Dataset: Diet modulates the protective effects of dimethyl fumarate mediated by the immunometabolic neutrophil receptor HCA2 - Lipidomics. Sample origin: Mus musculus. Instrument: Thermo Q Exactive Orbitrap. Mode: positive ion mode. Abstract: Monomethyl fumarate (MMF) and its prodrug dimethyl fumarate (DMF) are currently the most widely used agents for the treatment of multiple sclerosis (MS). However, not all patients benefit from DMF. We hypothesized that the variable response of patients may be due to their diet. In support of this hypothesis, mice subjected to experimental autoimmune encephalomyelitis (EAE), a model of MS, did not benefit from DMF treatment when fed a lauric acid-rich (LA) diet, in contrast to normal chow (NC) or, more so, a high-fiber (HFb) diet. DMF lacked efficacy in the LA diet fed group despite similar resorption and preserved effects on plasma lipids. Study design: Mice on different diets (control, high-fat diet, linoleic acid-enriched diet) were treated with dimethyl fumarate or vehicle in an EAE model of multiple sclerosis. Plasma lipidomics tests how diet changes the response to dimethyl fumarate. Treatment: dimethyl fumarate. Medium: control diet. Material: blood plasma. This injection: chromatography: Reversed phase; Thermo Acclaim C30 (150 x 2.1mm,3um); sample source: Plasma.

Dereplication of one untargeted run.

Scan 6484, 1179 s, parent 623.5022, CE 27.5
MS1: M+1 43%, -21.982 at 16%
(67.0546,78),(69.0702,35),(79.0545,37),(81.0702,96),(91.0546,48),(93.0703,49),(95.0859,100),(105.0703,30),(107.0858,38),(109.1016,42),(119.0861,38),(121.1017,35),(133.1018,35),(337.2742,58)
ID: Ion formula C41H67O4+; adduct and structure open.
Peaks:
  67.0546 C5H7+
  69.0702 C5H9+
  79.0545 C6H7+
  81.0702 C6H9+
  91.0546 C7H7+
  93.0703 C7H9+
  95.0859 C7H11+
  105.0703 C8H9+
  107.0858 C8H11+
  109.1016 C8H13+
  119.0861 C9H11+
  121.1017 C9H13+
  133.1018 C10H13+
  337.2742 C21H37O3+

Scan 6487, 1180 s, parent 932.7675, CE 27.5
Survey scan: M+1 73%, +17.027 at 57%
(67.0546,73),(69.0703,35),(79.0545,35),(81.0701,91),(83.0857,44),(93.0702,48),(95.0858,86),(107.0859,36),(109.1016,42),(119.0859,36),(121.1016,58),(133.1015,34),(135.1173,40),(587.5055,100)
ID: Lipid: TG 57:9 (C60H98O6, [M+NH4]+).
Peaks:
  67.0546 C5H7+
  69.0703 C5H9+
  79.0545 C6H7+
  81.0701 C6H9+
  83.0857 C6H11+
  93.0702 C7H9+
  95.0858 C7H11+
  107.0859 C8H11+
  109.1016 C8H13+
  119.0859 C9H11+
  121.1016 C9H13+
  133.1015 C10H13+
  135.1173 C10H15+
  587.5055 C38H67O4+

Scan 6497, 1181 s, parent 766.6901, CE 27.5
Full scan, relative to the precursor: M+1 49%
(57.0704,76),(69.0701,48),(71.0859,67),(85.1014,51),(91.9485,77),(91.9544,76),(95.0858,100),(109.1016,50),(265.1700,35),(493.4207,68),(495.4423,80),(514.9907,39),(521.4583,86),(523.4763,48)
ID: Ion formula C47H92NO6+; adduct and structure open.
Peaks:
  57.0704 C4H9+
  69.0701 C5H9+
  71.0859 C5H11+
  85.1014 C6H13+
  95.0858 C7H11+
  109.1016 C8H13+
  495.4423 C31H59O4+
  521.4583 C33H61O4+
  523.4763 C33H63O4+

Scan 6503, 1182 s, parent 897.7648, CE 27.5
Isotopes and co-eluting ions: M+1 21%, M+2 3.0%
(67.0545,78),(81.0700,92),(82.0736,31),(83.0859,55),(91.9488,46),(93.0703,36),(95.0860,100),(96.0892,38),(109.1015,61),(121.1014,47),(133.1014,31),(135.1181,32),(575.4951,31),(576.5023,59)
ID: Ion formula C56H101N2O6+; adduct and structure open. This ion alone may not settle the call.
Peaks:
  67.0545 C5H7+
  81.0700 C6H9+
  83.0859 C6H11+
  93.0703 C7H9+
  95.0860 C7H11+
  109.1015 C8H13+
  121.1014 C9H13+
  133.1014 C10H13+
  135.1181 C10H15+
  575.4951 C36H65NO4+•
  576.5023 C36H66NO4+

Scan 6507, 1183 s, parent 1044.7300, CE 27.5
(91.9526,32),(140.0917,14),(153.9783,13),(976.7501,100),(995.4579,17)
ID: No annotation.

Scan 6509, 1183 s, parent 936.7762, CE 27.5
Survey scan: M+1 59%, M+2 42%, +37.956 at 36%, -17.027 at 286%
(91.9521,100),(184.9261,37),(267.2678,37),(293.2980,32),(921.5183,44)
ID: No confident match or formula.

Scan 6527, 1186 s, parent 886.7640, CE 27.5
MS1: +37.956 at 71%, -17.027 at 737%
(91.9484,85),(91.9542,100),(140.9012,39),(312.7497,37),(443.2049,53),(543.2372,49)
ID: Unassigned.

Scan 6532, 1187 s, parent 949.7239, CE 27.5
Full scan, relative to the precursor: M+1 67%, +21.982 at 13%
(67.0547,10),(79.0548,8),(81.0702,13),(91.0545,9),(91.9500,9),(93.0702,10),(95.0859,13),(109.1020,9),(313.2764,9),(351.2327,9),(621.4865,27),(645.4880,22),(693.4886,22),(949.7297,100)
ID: Best ion formula, uncertain: C61H98NaO6+.
Peaks:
  67.0547 C5H7+
  79.0548 C6H7+
  81.0702 C6H9+
  91.0545 C7H7+
  93.0702 C7H9+
  95.0859 C7H11+
  109.1020 C8H13+
  313.2764 C19H37O3+
  693.4886 C45H66NaO4+
  949.7297 C61H98NaO6+ (precursor)

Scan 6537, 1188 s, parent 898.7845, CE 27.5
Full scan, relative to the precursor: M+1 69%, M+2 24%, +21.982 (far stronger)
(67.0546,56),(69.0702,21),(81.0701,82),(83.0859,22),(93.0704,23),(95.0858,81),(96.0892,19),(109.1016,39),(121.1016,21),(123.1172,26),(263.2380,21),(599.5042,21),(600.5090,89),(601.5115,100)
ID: Ion formula C57H104NO6+; adduct and structure open.
Peaks:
  67.0546 C5H7+
  69.0702 C5H9+
  81.0701 C6H9+
  83.0859 C6H11+
  93.0704 C7H9+
  95.0858 C7H11+
  109.1016 C8H13+
  121.1016 C9H13+
  123.1172 C9H15+
  263.2380 C18H31O+
  599.5042 C39H67O4+
  601.5115 C38H67NO4+•

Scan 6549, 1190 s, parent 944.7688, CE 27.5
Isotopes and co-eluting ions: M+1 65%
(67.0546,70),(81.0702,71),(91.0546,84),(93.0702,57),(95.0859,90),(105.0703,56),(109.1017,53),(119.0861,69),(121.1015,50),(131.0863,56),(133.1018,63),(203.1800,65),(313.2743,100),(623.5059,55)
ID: C61H102NO6+; most likely C61H98O6 as [M+NH4]+. No structure assigned. Likely class: Glycerolipids.
Peaks:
  67.0546 C5H7+
  81.0702 C6H9+
  91.0546 C7H7+
  93.0702 C7H9+
  95.0859 C7H11+
  105.0703 C8H9+
  109.1017 C8H13+
  119.0861 C9H11+
  121.1015 C9H13+
  131.0863 C10H11+
  133.1018 C10H13+
  203.1800 C15H23+
  313.2743 C19H37O3+
  623.5059 C41H67O4+

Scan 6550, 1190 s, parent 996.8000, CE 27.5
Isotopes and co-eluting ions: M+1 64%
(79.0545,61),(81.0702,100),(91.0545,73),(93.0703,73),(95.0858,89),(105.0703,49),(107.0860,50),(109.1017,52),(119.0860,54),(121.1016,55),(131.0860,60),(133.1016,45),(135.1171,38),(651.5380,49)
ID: [M+NH4]+ of TG 62:12, C65H102O6 (rule-based lipid annotation).
Peaks:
  79.0545 C6H7+
  81.0702 C6H9+
  91.0545 C7H7+
  93.0703 C7H9+
  95.0858 C7H11+
  105.0703 C8H9+
  107.0860 C8H11+
  109.1017 C8H13+
  119.0860 C9H11+
  121.1016 C9H13+
  131.0860 C10H11+
  133.1016 C10H13+
  135.1171 C10H15+
  651.5380 C43H71O4+

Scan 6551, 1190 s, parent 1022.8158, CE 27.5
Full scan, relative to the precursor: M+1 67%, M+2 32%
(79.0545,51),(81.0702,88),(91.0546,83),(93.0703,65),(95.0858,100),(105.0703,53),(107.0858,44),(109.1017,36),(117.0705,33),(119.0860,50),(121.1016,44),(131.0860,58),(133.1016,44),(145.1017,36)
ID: Best ion formula, uncertain: C67H108NO6+.
Peaks:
  79.0545 C6H7+
  81.0702 C6H9+
  91.0546 C7H7+
  93.0703 C7H9+
  95.0858 C7H11+
  105.0703 C8H9+
  107.0858 C8H11+
  109.1017 C8H13+
  117.0705 C9H9+
  119.0860 C9H11+
  121.1016 C9H13+
  131.0860 C10H11+
  133.1016 C10H13+
  145.1017 C11H13+

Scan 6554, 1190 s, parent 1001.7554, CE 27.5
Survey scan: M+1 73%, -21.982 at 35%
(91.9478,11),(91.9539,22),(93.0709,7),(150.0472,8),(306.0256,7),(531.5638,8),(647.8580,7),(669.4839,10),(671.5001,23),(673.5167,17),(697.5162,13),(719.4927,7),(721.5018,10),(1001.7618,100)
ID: Best ion formula, uncertain: C65H102NaO6+.
Peaks:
  93.0709 C7H9+
  669.4839 C43H66NaO4+
  671.5001 C43H68NaO4+
  673.5167 C43H70NaO4+
  697.5162 C45H70NaO4+
  1001.7618 C65H102NaO6+ (precursor)

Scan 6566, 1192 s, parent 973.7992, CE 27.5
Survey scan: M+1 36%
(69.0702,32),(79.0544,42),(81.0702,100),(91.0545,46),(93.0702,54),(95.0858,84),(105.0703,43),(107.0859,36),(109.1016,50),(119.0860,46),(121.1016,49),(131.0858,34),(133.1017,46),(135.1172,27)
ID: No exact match. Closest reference: TG 58:10 ([M+NH4]+ 944.7702), shifted by +29.0265 (+CH3N). That gives C62H101NO6 ([M+NH4]+). The link is tentative.
Peaks:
  91.0545 C7H7+
  93.0702 C7H9+
  95.0858 C7H11+
  105.0703 C8H9+
  107.0859 C8H11+
  109.1016 C8H13+
  119.0860 C9H11+
  121.1016 C9H13+
  131.0858 C10H11+
  133.1017 C10H13+
  135.1172 C10H15+

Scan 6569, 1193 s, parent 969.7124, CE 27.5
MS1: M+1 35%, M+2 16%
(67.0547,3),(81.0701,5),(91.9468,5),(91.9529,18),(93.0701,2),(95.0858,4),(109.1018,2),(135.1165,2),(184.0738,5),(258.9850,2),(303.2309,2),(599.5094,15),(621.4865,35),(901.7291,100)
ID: No annotation.

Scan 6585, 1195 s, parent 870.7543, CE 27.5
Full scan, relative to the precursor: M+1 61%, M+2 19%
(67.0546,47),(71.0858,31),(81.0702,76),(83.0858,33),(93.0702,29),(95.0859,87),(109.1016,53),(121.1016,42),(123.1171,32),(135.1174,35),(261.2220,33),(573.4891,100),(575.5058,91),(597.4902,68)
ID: Lipid: TG 52:5 (C55H96O6, [M+NH4]+). Only the total of carbons and double bonds is known.
Peaks:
  67.0546 C5H7+
  71.0858 C5H11+
  81.0702 C6H9+
  83.0858 C6H11+
  93.0702 C7H9+
  95.0859 C7H11+
  109.1016 C8H13+
  121.1016 C9H13+
  123.1171 C9H15+
  135.1174 C10H15+
  261.2220 C18H29O+
  573.4891 C37H65O4+
  575.5058 C37H67O4+
  597.4902 C39H65O4+

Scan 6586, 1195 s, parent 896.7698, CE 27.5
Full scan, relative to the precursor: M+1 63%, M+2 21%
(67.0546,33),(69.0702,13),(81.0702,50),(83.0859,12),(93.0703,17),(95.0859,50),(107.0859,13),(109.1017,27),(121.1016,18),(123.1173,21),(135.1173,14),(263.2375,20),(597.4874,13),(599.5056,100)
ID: Level 3: TG 54:6 | C57H98O6 | [M+NH4]+. Sum composition; the individual chains are not resolved.
Peaks:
  67.0546 C5H7+
  69.0702 C5H9+
  81.0702 C6H9+
  83.0859 C6H11+
  93.0703 C7H9+
  95.0859 C7H11+
  107.0859 C8H11+
  109.1017 C8H13+
  121.1016 C9H13+
  123.1173 C9H15+
  135.1173 C10H15+
  263.2375 C18H31O+
  597.4874 C39H65O4+
  599.5056 C39H67O4+

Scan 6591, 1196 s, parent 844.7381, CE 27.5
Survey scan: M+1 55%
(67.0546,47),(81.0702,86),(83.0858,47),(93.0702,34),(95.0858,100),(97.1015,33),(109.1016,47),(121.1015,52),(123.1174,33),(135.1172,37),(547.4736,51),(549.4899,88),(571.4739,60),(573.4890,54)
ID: triacylglycerol; TG 50:4; C53H94O6; [M+NH4]+.
Peaks:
  67.0546 C5H7+
  81.0702 C6H9+
  83.0858 C6H11+
  93.0702 C7H9+
  95.0858 C7H11+
  97.1015 C7H13+
  109.1016 C8H13+
  121.1015 C9H13+
  123.1174 C9H15+
  135.1172 C10H15+
  547.4736 C35H63O4+
  549.4899 C35H65O4+
  571.4739 C37H63O4+
  573.4890 C37H65O4+

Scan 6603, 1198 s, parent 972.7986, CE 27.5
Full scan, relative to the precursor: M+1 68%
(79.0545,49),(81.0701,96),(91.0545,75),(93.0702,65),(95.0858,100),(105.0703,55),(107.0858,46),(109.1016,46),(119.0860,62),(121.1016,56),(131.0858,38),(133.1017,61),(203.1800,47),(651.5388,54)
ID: Best ion formula, uncertain: C63H106NO6+.
Peaks:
  79.0545 C6H7+
  81.0701 C6H9+
  91.0545 C7H7+
  93.0702 C7H9+
  95.0858 C7H11+
  105.0703 C8H9+
  107.0858 C8H11+
  109.1016 C8H13+
  119.0860 C9H11+
  121.1016 C9H13+
  131.0858 C10H11+
  133.1017 C10H13+
  203.1800 C15H23+
  651.5388 C43H71O4+

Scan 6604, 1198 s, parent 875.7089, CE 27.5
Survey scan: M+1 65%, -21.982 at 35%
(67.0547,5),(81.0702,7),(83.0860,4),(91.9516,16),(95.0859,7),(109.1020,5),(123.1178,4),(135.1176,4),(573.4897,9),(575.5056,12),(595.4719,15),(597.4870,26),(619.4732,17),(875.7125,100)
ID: C55H96NaO6+; most likely C55H96O6 as [M+Na]+. No structure assigned. Likely class: Glycerolipids.
Peaks:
  67.0547 C5H7+
  81.0702 C6H9+
  83.0860 C6H11+
  95.0859 C7H11+
  109.1020 C8H13+
  123.1178 C9H15+
  135.1176 C10H15+
  619.4732 C39H64NaO4+
  875.7125 C55H96NaO6+ (precursor)

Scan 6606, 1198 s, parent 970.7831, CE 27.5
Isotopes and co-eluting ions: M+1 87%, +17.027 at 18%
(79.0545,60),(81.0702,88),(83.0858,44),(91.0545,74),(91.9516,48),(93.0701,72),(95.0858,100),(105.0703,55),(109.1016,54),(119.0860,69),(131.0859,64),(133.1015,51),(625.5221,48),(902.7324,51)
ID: Ion formula C63H104NO6+; adduct and structure open. Likely class: Glycerolipids.
Peaks:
  79.0545 C6H7+
  81.0702 C6H9+
  83.0858 C6H11+
  91.0545 C7H7+
  93.0701 C7H9+
  95.0858 C7H11+
  105.0703 C8H9+
  109.1016 C8H13+
  119.0860 C9H11+
  131.0859 C10H11+
  133.1015 C10H13+
  625.5221 C41H69O4+
  902.7324 C58H96NO6+ (C5H8 lost)

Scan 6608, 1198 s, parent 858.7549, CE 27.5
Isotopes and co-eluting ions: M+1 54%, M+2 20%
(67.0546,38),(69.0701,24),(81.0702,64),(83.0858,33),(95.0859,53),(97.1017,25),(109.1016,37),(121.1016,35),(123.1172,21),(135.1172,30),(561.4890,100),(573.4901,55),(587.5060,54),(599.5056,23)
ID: Lipid: TG 51:4 (C54H96O6, [M+NH4]+).
Peaks:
  67.0546 C5H7+
  69.0701 C5H9+
  81.0702 C6H9+
  83.0858 C6H11+
  95.0859 C7H11+
  97.1017 C7H13+
  109.1016 C8H13+
  121.1016 C9H13+
  123.1172 C9H15+
  135.1172 C10H15+
  561.4890 C36H65O4+
  573.4901 C37H65O4+
  587.5060 C38H67O4+
  599.5056 C39H67O4+

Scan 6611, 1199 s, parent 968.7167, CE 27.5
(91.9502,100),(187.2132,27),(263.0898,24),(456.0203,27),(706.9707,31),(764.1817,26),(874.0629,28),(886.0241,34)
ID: No confident match or formula.

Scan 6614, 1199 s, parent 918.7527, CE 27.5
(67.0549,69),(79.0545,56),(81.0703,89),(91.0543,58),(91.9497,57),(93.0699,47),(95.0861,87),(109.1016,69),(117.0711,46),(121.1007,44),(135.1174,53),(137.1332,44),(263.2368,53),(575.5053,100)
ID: Ion formula C57H101NNaO6+; adduct and structure open. This ion alone may not settle the call.
Peaks:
  67.0549 C5H7+
  79.0545 C6H7+
  81.0703 C6H9+
  91.0543 C7H7+
  93.0699 C7H9+
  95.0861 C7H11+
  109.1016 C8H13+
  117.0711 C9H9+
  121.1007 C9H13+
  135.1174 C10H15+
  137.1332 C10H17+

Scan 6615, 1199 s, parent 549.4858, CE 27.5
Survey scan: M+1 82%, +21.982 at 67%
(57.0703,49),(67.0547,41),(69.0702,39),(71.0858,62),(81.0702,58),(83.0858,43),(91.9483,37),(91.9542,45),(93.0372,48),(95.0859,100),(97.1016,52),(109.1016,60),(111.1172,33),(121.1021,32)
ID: C35H65O4+; most likely C35H66O5 as [M+H-H2O]+. No structure assigned.
Peaks:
  57.0703 C4H9+
  67.0547 C5H7+
  69.0702 C5H9+
  71.0858 C5H11+
  81.0702 C6H9+
  83.0858 C6H11+
  95.0859 C7H11+
  97.1016 C7H13+
  109.1016 C8H13+
  111.1172 C8H15+
  121.1021 C9H13+

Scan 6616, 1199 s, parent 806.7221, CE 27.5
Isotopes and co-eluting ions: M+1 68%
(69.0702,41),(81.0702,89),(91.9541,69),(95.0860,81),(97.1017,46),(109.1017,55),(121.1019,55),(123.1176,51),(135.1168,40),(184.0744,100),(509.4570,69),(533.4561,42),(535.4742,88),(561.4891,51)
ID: Lipid: TG 47:2 (C50H92O6, [M+NH4]+).
Peaks:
  69.0702 C5H9+
  81.0702 C6H9+
  95.0860 C7H11+
  97.1017 C7H13+
  109.1017 C8H13+
  121.1019 C9H13+
  123.1176 C9H15+
  135.1168 C10H15+
  509.4570 C32H61O4+
  533.4561 C34H61O4+
  535.4742 C34H63O4+
  561.4891 C36H65O4+

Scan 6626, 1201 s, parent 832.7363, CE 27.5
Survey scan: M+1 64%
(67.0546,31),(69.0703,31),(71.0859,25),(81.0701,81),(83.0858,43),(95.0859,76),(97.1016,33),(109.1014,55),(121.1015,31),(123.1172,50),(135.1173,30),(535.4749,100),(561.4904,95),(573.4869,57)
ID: [M+NH4]+ of TG 49:3, C52H94O6 (rule-based lipid annotation). Sum composition; the individual chains are not resolved.
Peaks:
  67.0546 C5H7+
  69.0703 C5H9+
  71.0859 C5H11+
  81.0701 C6H9+
  83.0858 C6H11+
  95.0859 C7H11+
  97.1016 C7H13+
  109.1014 C8H13+
  121.1015 C9H13+
  123.1172 C9H15+
  135.1173 C10H15+
  535.4749 C34H63O4+
  561.4904 C36H65O4+
  573.4869 C37H65O4+

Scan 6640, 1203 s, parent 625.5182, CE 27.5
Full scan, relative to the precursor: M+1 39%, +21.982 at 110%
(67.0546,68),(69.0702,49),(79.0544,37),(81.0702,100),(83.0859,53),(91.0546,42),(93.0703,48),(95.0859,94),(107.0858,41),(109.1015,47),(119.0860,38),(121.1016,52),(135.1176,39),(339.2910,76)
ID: Ion formula C41H69O4+; adduct and structure open.
Peaks:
  67.0546 C5H7+
  69.0702 C5H9+
  79.0544 C6H7+
  81.0702 C6H9+
  83.0859 C6H11+
  91.0546 C7H7+
  93.0703 C7H9+
  95.0859 C7H11+
  107.0858 C8H11+
  109.1015 C8H13+
  119.0860 C9H11+
  121.1016 C9H13+
  135.1176 C10H15+
  339.2910 C21H39O3+

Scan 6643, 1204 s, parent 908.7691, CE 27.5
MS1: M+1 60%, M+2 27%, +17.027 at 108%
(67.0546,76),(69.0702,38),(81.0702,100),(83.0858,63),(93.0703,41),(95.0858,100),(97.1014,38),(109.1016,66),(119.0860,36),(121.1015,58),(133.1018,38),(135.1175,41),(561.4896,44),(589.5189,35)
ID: Best ion formula, uncertain: C58H102NO6+.
Peaks:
  67.0546 C5H7+
  69.0702 C5H9+
  81.0702 C6H9+
  83.0858 C6H11+
  93.0703 C7H9+
  95.0858 C7H11+
  97.1014 C7H13+
  109.1016 C8H13+
  119.0860 C9H11+
  121.1015 C9H13+
  133.1018 C10H13+
  135.1175 C10H15+
  561.4896 C36H65O4+
  589.5189 C38H69O4+

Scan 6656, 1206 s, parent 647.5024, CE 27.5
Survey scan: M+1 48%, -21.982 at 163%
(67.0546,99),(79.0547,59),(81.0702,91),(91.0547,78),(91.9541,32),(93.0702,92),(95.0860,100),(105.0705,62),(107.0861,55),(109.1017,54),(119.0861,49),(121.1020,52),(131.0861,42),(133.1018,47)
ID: Ion formula C41H68NaO4+; adduct and structure open. This ion alone may not settle the call.
Peaks:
  67.0546 C5H7+
  79.0547 C6H7+
  81.0702 C6H9+
  91.0547 C7H7+
  93.0702 C7H9+
  95.0860 C7H11+
  105.0705 C8H9+
  107.0861 C8H11+
  109.1017 C8H13+
  119.0861 C9H11+
  121.1020 C9H13+
  131.0861 C10H11+
  133.1018 C10H13+
